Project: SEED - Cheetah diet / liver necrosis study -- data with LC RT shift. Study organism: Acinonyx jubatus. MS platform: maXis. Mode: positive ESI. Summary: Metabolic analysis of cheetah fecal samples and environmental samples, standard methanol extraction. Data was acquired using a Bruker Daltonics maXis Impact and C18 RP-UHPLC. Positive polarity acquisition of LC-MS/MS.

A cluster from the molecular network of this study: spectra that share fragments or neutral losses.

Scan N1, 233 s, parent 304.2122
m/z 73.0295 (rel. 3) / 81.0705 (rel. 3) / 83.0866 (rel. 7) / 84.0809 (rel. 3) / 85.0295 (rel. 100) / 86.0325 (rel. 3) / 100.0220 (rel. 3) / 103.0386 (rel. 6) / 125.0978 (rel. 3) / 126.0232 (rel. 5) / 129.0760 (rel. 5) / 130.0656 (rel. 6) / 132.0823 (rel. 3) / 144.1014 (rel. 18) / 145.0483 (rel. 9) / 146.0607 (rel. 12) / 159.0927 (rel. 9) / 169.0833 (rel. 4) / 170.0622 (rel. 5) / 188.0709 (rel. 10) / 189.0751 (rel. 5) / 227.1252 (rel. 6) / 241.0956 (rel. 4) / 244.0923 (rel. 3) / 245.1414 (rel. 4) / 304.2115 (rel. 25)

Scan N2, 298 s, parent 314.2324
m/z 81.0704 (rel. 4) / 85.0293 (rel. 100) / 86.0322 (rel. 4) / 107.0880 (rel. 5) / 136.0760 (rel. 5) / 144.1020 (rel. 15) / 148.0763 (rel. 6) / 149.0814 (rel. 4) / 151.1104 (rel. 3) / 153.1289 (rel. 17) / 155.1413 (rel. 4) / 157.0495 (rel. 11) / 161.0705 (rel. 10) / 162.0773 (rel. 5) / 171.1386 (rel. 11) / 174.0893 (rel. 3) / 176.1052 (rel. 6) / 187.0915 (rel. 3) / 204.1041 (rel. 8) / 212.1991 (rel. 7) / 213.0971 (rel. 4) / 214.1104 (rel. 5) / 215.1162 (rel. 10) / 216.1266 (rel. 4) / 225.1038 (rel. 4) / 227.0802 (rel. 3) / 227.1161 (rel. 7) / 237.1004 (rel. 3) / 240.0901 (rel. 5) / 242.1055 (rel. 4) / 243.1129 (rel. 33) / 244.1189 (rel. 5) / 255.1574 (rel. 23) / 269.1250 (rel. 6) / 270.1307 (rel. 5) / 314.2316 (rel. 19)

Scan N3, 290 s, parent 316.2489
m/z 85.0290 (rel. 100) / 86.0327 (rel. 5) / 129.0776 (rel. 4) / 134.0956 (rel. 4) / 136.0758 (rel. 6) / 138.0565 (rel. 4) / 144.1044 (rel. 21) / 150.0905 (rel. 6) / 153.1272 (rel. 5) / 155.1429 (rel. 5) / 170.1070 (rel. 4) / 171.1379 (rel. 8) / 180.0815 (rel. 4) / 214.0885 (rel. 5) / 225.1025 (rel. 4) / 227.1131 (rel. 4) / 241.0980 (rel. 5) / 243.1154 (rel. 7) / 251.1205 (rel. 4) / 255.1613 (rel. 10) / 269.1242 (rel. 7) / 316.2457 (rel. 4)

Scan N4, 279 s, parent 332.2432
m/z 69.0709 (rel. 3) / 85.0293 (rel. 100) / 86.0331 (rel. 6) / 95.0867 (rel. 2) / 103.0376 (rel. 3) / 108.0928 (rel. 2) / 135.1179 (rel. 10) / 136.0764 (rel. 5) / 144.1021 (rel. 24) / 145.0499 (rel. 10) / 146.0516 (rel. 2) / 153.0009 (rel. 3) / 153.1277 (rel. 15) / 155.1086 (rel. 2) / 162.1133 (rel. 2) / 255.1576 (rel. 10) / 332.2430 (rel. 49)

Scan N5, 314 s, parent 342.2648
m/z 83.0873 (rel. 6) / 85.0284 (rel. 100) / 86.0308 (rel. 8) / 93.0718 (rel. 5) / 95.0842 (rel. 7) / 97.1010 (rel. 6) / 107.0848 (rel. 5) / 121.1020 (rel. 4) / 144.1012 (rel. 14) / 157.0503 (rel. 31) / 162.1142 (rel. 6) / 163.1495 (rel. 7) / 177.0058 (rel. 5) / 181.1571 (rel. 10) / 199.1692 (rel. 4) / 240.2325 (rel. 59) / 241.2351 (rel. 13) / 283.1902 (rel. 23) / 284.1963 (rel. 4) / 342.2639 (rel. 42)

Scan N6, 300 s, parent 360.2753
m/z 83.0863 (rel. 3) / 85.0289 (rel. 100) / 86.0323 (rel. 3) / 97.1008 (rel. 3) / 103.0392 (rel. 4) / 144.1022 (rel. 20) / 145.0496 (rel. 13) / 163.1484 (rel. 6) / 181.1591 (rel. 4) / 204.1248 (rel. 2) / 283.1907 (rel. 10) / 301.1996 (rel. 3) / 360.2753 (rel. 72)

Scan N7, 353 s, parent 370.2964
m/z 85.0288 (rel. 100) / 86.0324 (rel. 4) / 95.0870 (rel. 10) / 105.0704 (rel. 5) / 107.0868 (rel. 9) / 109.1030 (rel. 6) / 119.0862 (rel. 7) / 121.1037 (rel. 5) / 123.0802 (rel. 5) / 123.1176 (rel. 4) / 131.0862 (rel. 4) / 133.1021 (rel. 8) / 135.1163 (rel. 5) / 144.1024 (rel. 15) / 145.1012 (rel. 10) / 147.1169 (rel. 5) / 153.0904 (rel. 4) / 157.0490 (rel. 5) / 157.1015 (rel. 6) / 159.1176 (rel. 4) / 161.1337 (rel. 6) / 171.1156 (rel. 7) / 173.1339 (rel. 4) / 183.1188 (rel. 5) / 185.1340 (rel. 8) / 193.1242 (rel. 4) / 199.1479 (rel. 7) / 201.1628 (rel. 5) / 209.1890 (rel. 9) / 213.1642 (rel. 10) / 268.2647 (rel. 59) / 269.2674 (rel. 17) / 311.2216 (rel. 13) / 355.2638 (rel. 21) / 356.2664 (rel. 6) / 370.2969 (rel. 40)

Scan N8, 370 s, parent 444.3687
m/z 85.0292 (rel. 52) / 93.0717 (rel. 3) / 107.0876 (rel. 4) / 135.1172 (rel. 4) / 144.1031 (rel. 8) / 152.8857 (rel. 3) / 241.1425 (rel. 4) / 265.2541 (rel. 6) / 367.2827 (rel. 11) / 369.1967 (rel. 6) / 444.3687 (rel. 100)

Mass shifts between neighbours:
N6 - N4: 28.0321 (+C2H4)
N8 - N6: 84.0934 (+C6H12)
N6 - N1: 56.0631 (+C4H8)
N6 - N5: 18.0106 (+H2O)
N4 - N3: 15.9943 (+O)
N7 - N5: 28.0316 (+C2H4)
N3 - N2: 2.0166 (+H2)

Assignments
N6: Peaks explained: 283.1907 C16H27O4+, 181.1591 C12H21O+, 163.1484 C12H19+, 145.0496 C6H9O4+, 144.1022 C7H14NO2+, 85.0289 C4H5O2+. [M+H]+ of CAR 12:0;O, C19H37NO5 (rule-based lipid annotation).
N4: acylcarnitine; CAR 10:0;O; C17H33NO5; [M+H]+.
N8: Level 3: CAR 18:0;O | C25H49NO5 | [M+H]+.
N1: Fragments are those of a acylcarnitine. Mass fits CAR 8:0;O, C15H29NO5, as [M+H]+. The places of the oxygens and of any double bond are not determined.
N5: Fragments: 240.2325 C15H30NO+, 85.0284 C4H5O2+. Level 3: CAR 12:1 | C19H35NO4 | [M+H]+.
N3: Ion formula C17H34NO4+; adduct and structure open. Likely class: Fatty Acyls.
N7: acylcarnitine; CAR 14:1; C21H39NO4; [M+H]+.
N2: CAR 10:1, C17H31NO4, [M+H]+; acylcarnitine by its class-specific fragments.
